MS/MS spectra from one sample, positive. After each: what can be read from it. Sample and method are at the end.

dict(spectrum=1, precursor=286.1401, z="1+", msms=[(286.141,5,"C12H20N3O5+ precursor"),(268.129,3),(264.808,3),(230.088,3),(215.258,3),(157.097,7,"C7H13N2O2+"),(141.075,3),(140.071,72,"C7H10NO2+"),(123.869,3),(113.079,3),(112.076,100,"C6H10NO+"),(72.081,4),(70.066,50,"C4H8N+"),(66.917,4)])
Result: Ion C12H20N3O5+, likely [M+H]+ of C12H19N3O5; structure open. Likely class: Carboxylic acids and derivatives. Elutes at 2.0 min. CE 30.
Structure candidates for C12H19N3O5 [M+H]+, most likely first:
CC(=O)N1CCCC1C(=O)NC(CCC(N)=O)C(=O)O (in silico) 15%
other 85%

dict(spectrum=2, precursor=245.1611, z="1+", msms=[(245.162,100,"C10H21N4O3+ precursor"),(228.135,24,"C10H18N3O3+ (loss of NH3)"),(199.071,6),(186.113,23,"C9H16NO3+ (loss of CH5N3)"),(185.129,9,"C9H17N2O2+ (loss of CH4N2O)"),(175.119,26,"C6H15N4O2+ (loss of C4H6O)"),(158.093,30,"C6H12N3O2+ (loss of C4H9NO)"),(132.066,39,"C5H10NO3+"),(121.029,8,"C7H5O2+"),(116.071,20,"C5H10NO2+"),(115.087,16,"C5H11N2O+"),(86.097,30,"C5H12N+"),(72.081,6,"C4H10N+"),(70.066,30,"C4H8N+")])
Result: Ion C10H21N4O3+, likely [M+H]+ of C10H20N4O3; structure open. Likely class: Carboxylic acids and derivatives. Elutes at 2.1 min. CE 30.

dict(spectrum=3, precursor=239.1028, z="1+", msms=[(239.102,10,"C11H15N2O4+ precursor"),(195.123,4),(193.098,51,"C10H13N2O2+ (loss of CH2O2)"),(182.081,74,"C9H12NO3+ (loss of C2H3NO)"),(165.055,52,"C9H9O3+ (loss of C2H6N2O)"),(137.079,5),(136.076,100,"C8H10NO+"),(133.086,35),(123.044,11,"C7H7O2+"),(119.049,6,"C8H7O+"),(95.086,4),(89.060,87),(81.071,8),(57.071,7)])
Result: Tentative: Gly-Tyr (C11H14N2O4, [M+H]+), NCC(=O)NC(Cc1ccc(O)cc1)C(=O)O, or a close isomer. Class: Organic acids and derivatives > Carboxylic acids and derivatives. Elutes at 2.1 min. CE 30.

dict(spectrum=4, precursor=190.1077, z="1+", msms=[(190.108,6,"C8H16NO4+ precursor"),(167.978,12),(167.951,6),(162.055,27),(148.097,20,"C6H14NO3+ (loss of C2H2O)"),(144.102,100,"C7H14NO2+ (loss of CH2O2)"),(139.983,6),(116.966,7),(102.091,66,"C5H12NO+ (loss of C3H4O3)"),(87.044,7,"C4H7O2+"),(86.096,5,"C5H12N+"),(85.065,54,"C5H9O+"),(84.081,40,"C5H10N+"),(68.969,9)])
Result: The ion is C8H16NO4+. Elutes at 2.2 min. CE 30.

dict(spectrum=5, precursor=304.1504, z="1+", msms=[(304.150,12,"C12H22N3O6+ precursor"),(240.135,10),(189.123,10,"C8H17N2O3+"),(187.071,71,"C7H11N2O4+"),(175.108,23,"C7H15N2O3+"),(159.077,100,"C6H11N2O3+"),(143.117,10,"C7H15N2O+"),(141.066,20,"C6H9N2O2+"),(129.102,19,"C6H13N2O+"),(118.086,50,"C5H12NO2+"),(118.079,10),(111.117,18,"C8H15+"),(88.039,11,"C3H6NO2+"),(72.081,51,"C4H10N+")])
Result: Ion C12H22N3O6+, likely [M+H]+ of C12H21N3O6; structure open. Elutes at 2.2 min. CE 30.
Structure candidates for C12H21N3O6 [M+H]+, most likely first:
Asp-Ala-Val, CC(NC(=O)C(N)CC(=O)O)C(=O)NC(C(=O)O)C(C)C 21%
other 79%

dict(spectrum=6, precursor=247.1293, z="1+", msms=[(247.129,26,"C10H19N2O5+ precursor"),(230.103,20,"C10H16NO5+ (loss of NH3)"),(212.092,15,"C10H14NO4+ (loss of H2O + NH3)"),(201.124,33,"C9H17N2O3+ (loss of CH2O2)"),(184.097,15,"C9H14NO3+ (loss of CH5NO2)"),(141.102,12,"C7H13N2O+"),(132.102,25,"C6H14NO2+"),(130.050,22,"C5H8NO3+"),(118.086,64,"C5H12NO2+"),(88.039,27,"C3H6NO2+"),(86.097,42,"C5H12N+"),(84.045,47,"C4H6NO+"),(72.081,100,"C4H10N+"),(70.066,10,"C4H8N+")])
Result: The ion is C10H19N2O5+. Likely class: Carboxylic acids and derivatives. Elutes at 2.2 min. CE 30.

dict(spectrum=7, precursor=173.1650, z="1+", msms=[(173.165,4,"C9H21N2O+ precursor"),(156.138,3),(131.118,54,"C6H15N2O+ (loss of C3H6)"),(115.095,3),(114.091,100,"C6H12NO+ (loss of C3H9N)"),(113.107,4,"C6H13N2+ (loss of C3H8O)"),(86.097,8,"C5H12N+ (loss of C4H9NO)"),(72.081,20,"C4H10N+"),(72.045,5,"C3H6NO+")])
Result: Ion C9H21N2O+, likely [M+H]+ of C9H20N2O; structure open. Likely class: Carboximidic acids and derivatives. Elutes at 2.3 min. CE 30.
Structure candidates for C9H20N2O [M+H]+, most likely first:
N-(5-aminopentyl)butanamide, CCCC(=O)NCCCCCN (in silico) 10%
N-(5-aminopentyl)-2-methylpropanamide, CC(C)C(=O)NCCCCCN 9%
other 81%

dict(spectrum=8, precursor=173.1286, z="1+", msms=[(173.129,10,"C8H17N2O2+ precursor"),(156.139,3),(131.118,52,"C6H15N2O+ (loss of C2H2O)"),(115.095,3),(114.091,100,"C6H12NO+ (*CCCCNC(C)=O)"),(113.107,4,"C6H13N2+ (loss of C2H4O2)"),(86.097,8,"C5H12N+ (loss of C3H5NO2)"),(72.081,20,"C4H10N+"),(72.045,6,"C3H6NO+")])
Result: Neutral formula C8H16N2O2 ([M+H]+); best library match N-(4-acetamidobutyl)acetamide, SMILES CC(=O)NCCCCNC(C)=O. Compound class: Organic acids and derivatives / Carboxylic acids and derivatives. Elutes at 2.3 min. CE 30.

dict(spectrum=9, precursor=145.0497, z="1+", msms=[(127.113,12),(127.039,29,"C6H7O3+ (loss of H2O)"),(103.922,11),(99.044,100,"C5H7O2+ (loss of CH2O2)"),(71.050,30,"C4H7O+ (loss of C2H2O3)"),(68.098,71),(57.034,11,"C3H5O+ (loss of C3H4O3)"),(51.912,12)])
Result: The ion is C6H9O4+. Elutes at 2.3 min. CE 30.

dict(spectrum=10, precursor=256.1755, z="1+", msms=[(239.150,55,"C10H23O6+ (loss of NH3)"),(175.097,60,"C8H15O4+ (loss of C2H11NO2)"),(133.086,80),(131.974,49),(113.964,74),(91.987,31),(89.060,100,"C4H9O2+"),(87.044,34,"C4H7O2+"),(57.071,37,"C4H9+")])
Result: Ion C10H26NO6+, likely [M+NH4]+ of C10H22O6; structure open. Elutes at 2.4 min. CE 30.
Structure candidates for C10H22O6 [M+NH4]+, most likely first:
2-[2-[2-(2,2-dimethoxyethoxy)ethoxy]ethoxy]ethanol, COC(COCCOCCOCCO)OC 19%
pentaethylene glycol, OCCOCCOCCOCCOCCO 18%
2-[2-(2,2-dimethoxyethoxy)ethoxy]-1,1-dimethoxyethane, COC(COCCOCC(OC)OC)OC 4%
other 59%

dict(spectrum=11, precursor=279.1012, z="1+", msms=[(279.101,22,"C10H19N2O5S+ precursor"),(262.074,7,"C10H16NO5S+ (loss of NH3)"),(216.069,10,"C9H14NO3S+ (loss of CH5NO2)"),(168.066,8,"C8H10NO3+"),(150.059,100,"C5H12NO2S+ (*NC(CCSC)C(=O)O)"),(149.024,18),(133.032,54,"C5H9O2S+ (*C(CCSC)C(=O)O)"),(130.050,14,"C5H8NO3+ (*C(=O)CCC(N)C(=O)O)"),(104.053,66,"C4H10NS+"),(102.055,7,"C4H8NO2+ (*CCC(N)C(=O)O)"),(87.027,3,"C4H7S+"),(84.045,42,"C4H6NO+"),(61.011,8,"C2H5S+"),(56.050,20,"C3H6N+")])
Result: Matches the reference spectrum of gamma-Glutamylmethionine. Formula C10H18N2O5S, ion [M+H]+, structure CSCCC(NC(=O)CCC(N)C(=O)O)C(=O)O. Elutes at 2.5 min. CE 30.

dict(spectrum=12, precursor=221.1538, z="1+", msms=[(221.154,72,"C14H21O2+ precursor"),(193.159,62,"C13H21O+ (loss of CO)"),(178.123,30),(175.148,48,"C13H19+ (loss of CH2O2)"),(165.091,46,"C10H13O2+ (loss of C4H8)"),(153.091,49,"C9H13O2+ (loss of C5H8)"),(137.096,63,"C9H13O+ (loss of C5H8O)"),(121.065,46,"C8H9O+"),(111.081,100,"C7H11O+"),(109.101,57,"C8H13+"),(109.065,31,"C7H9O+"),(107.086,35,"C8H11+"),(58.066,43),(57.071,53,"C4H9+")])
Result: The ion is C14H21O2+. Elutes at 2.5 min. CE 30.

dict(spectrum=13, precursor=174.1279, z="1+", msms=[(174.128,100,"C12H16N+ precursor"),(159.104,5,"C11H13N+•"),(158.096,3,"C11H12N+ (loss of CH4)"),(157.142,9),(146.097,3,"C10H12N+ (loss of C2H4)"),(145.089,4,"C10H11N+•"),(132.081,17,"C9H10N+ (loss of C3H6)"),(130.032,2),(118.065,7,"C8H8N+ (loss of C4H8)"),(100.934,2),(88.022,3),(87.100,15),(87.044,9),(86.097,13,"C5H12N+ (loss of C7H4)")])
Result: The ion is C12H16N+. Elutes at 2.5 min. CE 30.
Structure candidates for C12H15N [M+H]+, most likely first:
2,2,4-Trimethyl-1,2-dihydroquinoline, CC1=CC(C)(C)Nc2ccccc21 11%
3-(2-methylpropyl)-1H-indole, CC(C)Cc1c[nH]c2ccccc12 6%
3-butyl-1H-indole, CCCCc1c[nH]c2ccccc12 5%
other 78%

dict(spectrum=14, precursor=224.1283, z="1+", msms=[(224.128,100,"C12H18NO3+ precursor"),(200.973,9),(178.087,4,"C10H12NO2+ (loss of C2H6O)"),(177.957,7),(165.055,41,"C9H9O3+ (loss of C3H9N)"),(156.983,3),(155.975,8),(121.065,22,"C8H9O+"),(119.049,3,"C8H7O+"),(93.070,34,"C7H9+"),(91.054,5,"C7H7+"),(79.055,11,"C6H7+"),(60.081,7,"C3H10N+"),(58.066,11,"C3H8N+")])
Result: The ion is C12H18NO3+. Elutes at 2.6 min. CE 30.

dict(spectrum=15, precursor=199.1442, z="1+", msms=[(111.117,2),(101.079,3),(100.076,100,"C5H10NO+ (loss of C5H9NO)"),(69.071,3)])
Result: The ion is C10H19N2O2+. Elutes at 2.6 min. CE 30.

dict(spectrum=16, precursor=265.1550, z="1+", msms=[(238.017,21),(176.016,29),(166.086,44,"C9H12NO2+ (loss of C5H9NO)"),(150.078,17,"C8H10N2O+•"),(149.032,46),(139.037,7),(135.117,6,"C10H15+"),(120.081,100,"C8H10N+"),(100.076,17,"C5H10NO+"),(74.020,7),(69.081,28),(58.977,6)])
Result: Ion C14H21N2O3+, likely [M+H]+ of C14H20N2O3; structure open. Likely class: Carboxylic acids and derivatives. Elutes at 2.6 min. CE 30.
Structure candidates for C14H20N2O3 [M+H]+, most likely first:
2-(4-aminopentanoylamino)-3-phenylpropanoic acid, CC(N)CCC(=O)NC(Cc1ccccc1)C(=O)O 14%
2-(5-aminopentanoylamino)-3-phenylpropanoic acid, NCCCCC(=O)NC(Cc1ccccc1)C(=O)O 14%
2-[(4-amino-2-methylbutanoyl)amino]-3-phenylpropanoic acid, CC(CCN)C(=O)NC(Cc1ccccc1)C(=O)O 4%
other 68%

dict(spectrum=17, precursor=219.1341, z="1+", msms=[(219.135,17,"C9H19N2O4+ precursor"),(203.143,10),(202.018,15),(173.129,70,"C8H17N2O2+ (loss of CH2O2)"),(149.096,19),(148.089,17),(132.102,97,"C6H14NO2+ (loss of C3H5NO2)"),(95.049,9),(90.055,30,"C3H8NO2+"),(87.056,8,"C3H7N2O+"),(87.044,17),(86.097,99,"C5H12N+"),(60.045,100,"C2H6NO+"),(57.071,9)])
Result: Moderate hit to Serylleucine, CC(C)CC(NC(=O)C(N)CO)C(=O)O; C9H18N2O4 as [M+H]+. The formula is firmer than the structure. Elutes at 2.7 min. CE 30.

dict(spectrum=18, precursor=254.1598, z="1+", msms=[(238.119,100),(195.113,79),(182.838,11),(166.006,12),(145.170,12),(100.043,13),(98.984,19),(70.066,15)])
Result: Unassigned. Elutes at 2.7 min. CE 30.

dict(spectrum=19, precursor=191.0915, z="1+", msms=[(191.091,6,"C8H15O5+ precursor"),(167.977,20),(146.097,12),(139.983,15),(135.117,4),(126.976,4),(116.966,10),(103.039,34,"C4H7O3+ (loss of C4H8O2)"),(89.060,12,"C4H9O2+"),(87.044,100,"C4H7O2+"),(85.029,4,"C4H5O2+"),(59.050,9,"C3H7O+")])
Result: The ion is C8H15O5+. Elutes at 2.7 min. CE 30.

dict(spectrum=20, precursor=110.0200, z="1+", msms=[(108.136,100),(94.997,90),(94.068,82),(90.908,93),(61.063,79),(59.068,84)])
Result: No annotation. Elutes at 2.7 min. CE 30.

dict(spectrum=21, precursor=238.1189, z="1+", msms=[(238.120,13,"C11H16N3O3+ precursor"),(196.116,5),(195.113,100,"C10H15N2O2+ (loss of HNCO)"),(192.102,3),(192.066,3),(167.118,16,"C9H15N2O+ (loss of C2HNO2)"),(133.086,6),(125.071,12,"C6H9N2O+"),(113.071,3),(98.060,7,"C5H8NO+"),(89.060,24),(70.066,28,"C4H8N+")])
Result: The ion is C11H16N3O3+. Elutes at 2.8 min. CE 30.

dict(spectrum=22, precursor=260.1608, z="1+", msms=[(243.134,57,"C11H19N2O4+ (loss of NH3)"),(242.150,100,"C11H20N3O3+ (loss of H2O)"),(197.128,71,"C10H17N2O2+ (loss of CH5NO2)"),(196.145,15),(171.114,5),(132.102,30,"C6H14NO2+"),(129.066,14,"C5H9N2O2+"),(101.071,8,"C4H9N2O+"),(86.097,86,"C5H12N+"),(84.081,5),(84.045,44,"C4H6NO+"),(83.061,32,"C4H7N2+"),(69.071,5)])
Result: Level 3: related to the [M+H]+ ion of gamma-Glutamylleucine, CC(C)CC(NC(=O)CCC(N)C(=O)O)C(=O)O, with +HN -O (-0.9840 Da). Ion C11H22N3O4+, neutral C11H21N3O4. The link is tentative. Elutes at 2.9 min. CE 30.

dict(spectrum=23, precursor=189.1235, z="1+", msms=[(189.122,4,"C8H17N2O3+ precursor"),(147.064,6),(146.060,2),(144.121,2),(143.118,61,"C7H15N2O+ (loss of CH2O2)"),(132.102,49,"C6H14NO2+ (loss of C2H3NO)"),(87.100,3),(86.097,100,"C5H12N+"),(75.056,18,"C2H7N2O+"),(69.070,4,"C5H9+")])
Result: Ion C8H17N2O3+, likely [M+H]+ of C8H16N2O3; structure open. Likely class: Carboxylic acids and derivatives. Elutes at 3.1 min. CE 30.
Structure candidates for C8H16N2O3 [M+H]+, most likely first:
Gly-Ile, CCC(C)C(NC(=O)CN)C(=O)O 15%
Gly-Leu, CC(C)CC(NC(=O)CN)C(=O)O 12%
other 73%

dict(spectrum=24, precursor=311.1239, z="1+", msms=[(311.124,41,"C14H19N2O6+ precursor"),(202.088,8),(182.081,100,"C9H12NO3+"),(165.055,98,"C9H9O3+ (*C(Cc1ccc(O)cc1)C(=O)O)"),(147.045,13,"C9H7O2+"),(136.076,95,"C8H10NO+ tyrosine immonium"),(130.050,9,"C5H8NO3+"),(123.044,29,"C7H7O2+"),(119.050,10,"C8H7O+"),(89.060,6),(84.045,39,"C4H6NO+"),(70.066,6)])
Result: Neutral formula C14H18N2O6 ([M+H]+); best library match Glutamyltyrosine, SMILES NC(CCC(O)=NC(Cc1ccc(O)cc1)C(=O)O)C(=O)O. Class: Organic acids and derivatives / Carboxylic acids and derivatives. Elutes at 3.1 min. CE 30.

dict(spectrum=25, precursor=143.1181, z="1+", msms=[(120.023,48),(86.097,100,"C5H12N+ (loss of C2H3NO)"),(69.071,89,"C5H9+ (loss of C2H6N2O)"),(63.959,37)])
Result: The ion is C7H15N2O+. Elutes at 3.2 min. CE 30.

dict(spectrum=26, precursor=219.1341, z="1+", msms=[(202.107,36,"C9H16NO4+ (loss of NH3)"),(184.096,26,"C9H14NO3+ (loss of H2O + NH3)"),(173.128,18,"C8H17N2O2+ (loss of CH2O2)"),(149.096,8),(132.102,35,"C6H14NO2+ (loss of C3H5NO2)"),(124.076,14,"C7H10NO+ (loss of C2H9NO3)"),(116.034,19,"C4H6NO3+"),(103.075,6,"C5H11O2+"),(98.024,10,"C4H4NO2+"),(90.055,100,"C3H8NO2+"),(87.044,8,"C4H7O2+"),(86.097,28,"C5H12N+"),(72.045,10,"C3H6NO+"),(60.045,51,"C2H6NO+")])
Result: Ion C9H19N2O4+, likely [M+H]+ of C9H18N2O4; structure open. Elutes at 3.2 min. CE 30.
Structure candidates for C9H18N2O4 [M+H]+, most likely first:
Pantothenamide, CC(C)(CO)C(O)C(=O)NCCC(N)=O 47%
CC(C)(CN)C(O)C(=O)NCCC(=O)O 4%
other 49%

dict(spectrum=27, precursor=239.1493, z="1+", msms=[(239.149,5,"C10H23O6+ precursor"),(195.123,32,"C8H19O5+ (loss of C2H4O)"),(194.067,8),(177.112,4,"C8H17O4+ (loss of C2H6O2)"),(151.096,6,"C6H15O4+ (loss of C4H8O2)"),(133.086,38),(130.086,2),(107.070,3),(95.085,4,"C7H11+"),(89.060,100,"C4H9O2+"),(71.086,2),(68.968,6),(57.070,2)])
Result: The ion is C10H23O6+. Likely class: Organooxygen compounds. Elutes at 3.2 min. CE 30.

dict(spectrum=28, precursor=247.1290, z="1+", msms=[(247.130,18,"C10H19N2O5+ precursor"),(229.118,10,"C10H17N2O4+ (loss of H2O)"),(212.092,22,"C10H14NO4+ (loss of H2O + NH3)"),(201.123,81,"C9H17N2O3+ (loss of CH2O2)"),(187.108,21,"C8H15N2O3+ (loss of C2H4O2)"),(166.086,24,"C9H12NO2+ (loss of CH7NO3)"),(156.102,11,"C8H14NO2+ (loss of C2H5NO3)"),(141.102,33,"C7H13N2O+"),(132.102,62,"C6H14NO2+"),(116.071,14,"C5H10NO2+"),(98.024,9,"C4H4NO2+"),(88.039,62,"C3H6NO2+"),(86.097,100,"C5H12N+"),(69.070,11,"C5H9+")])
Result: C10H18N2O5, seen as [M+H]+. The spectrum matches aspartylleucine, C(C(=O)O)C(N)C(=O)NC(CC(C)C)C(=O)O (MSI level 2). Stereochemistry is not determined. Elutes at 3.3 min. CE 30.

dict(spectrum=29, precursor=243.1343, z="1+", msms=[(243.135,11,"C11H19N2O4+ precursor"),(197.129,80,"C10H17N2O2+ (loss of CH2O2)"),(169.134,4),(132.102,43,"C6H14NO2+"),(129.066,27,"C5H9N2O2+"),(123.967,3),(108.033,3),(86.097,100,"C5H12N+"),(84.045,88,"C4H6NO+"),(69.071,10,"C5H9+"),(59.027,3)])
Result: The ion is C11H19N2O4+. Elutes at 3.3 min. CE 30.

dict(spectrum=30, precursor=261.1448, z="1+", msms=[(261.147,3,"C11H21N2O5+ precursor"),(244.137,3),(243.134,55,"C11H19N2O4+ (loss of H2O)"),(225.124,7,"C11H17N2O3+ (loss of 2 H2O)"),(198.132,4),(197.128,100,"C10H17N2O2+ (loss of CH2O2 + H2O)"),(132.102,43,"C6H14NO2+"),(129.066,24,"C5H9N2O2+"),(126.092,4,"C7H12NO+"),(102.055,13,"C4H8NO2+"),(86.097,72,"C5H12N+"),(84.045,62,"C4H6NO+"),(69.931,3),(69.070,5,"C5H9+")])
Result: Ion C11H21N2O5+, likely [M+H]+ of C11H20N2O5; structure open. Likely class: Carboxylic acids and derivatives. Elutes at 3.3 min. CE 30.
Structure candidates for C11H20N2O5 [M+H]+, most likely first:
glutamylisoleucine, CCC(C)C(NC(=O)C(N)CCC(=O)O)C(=O)O 43%
Glu-Leu, CC(C)CC(NC(=O)C(N)CCC(=O)O)C(=O)O 3%
gamma-Glu-Ile, CCC(C)C(NC(=O)CCC(N)C(=O)O)C(=O)O 3%
other 51%

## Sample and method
Instrument: Thermo Scientific Q Exactive Plus
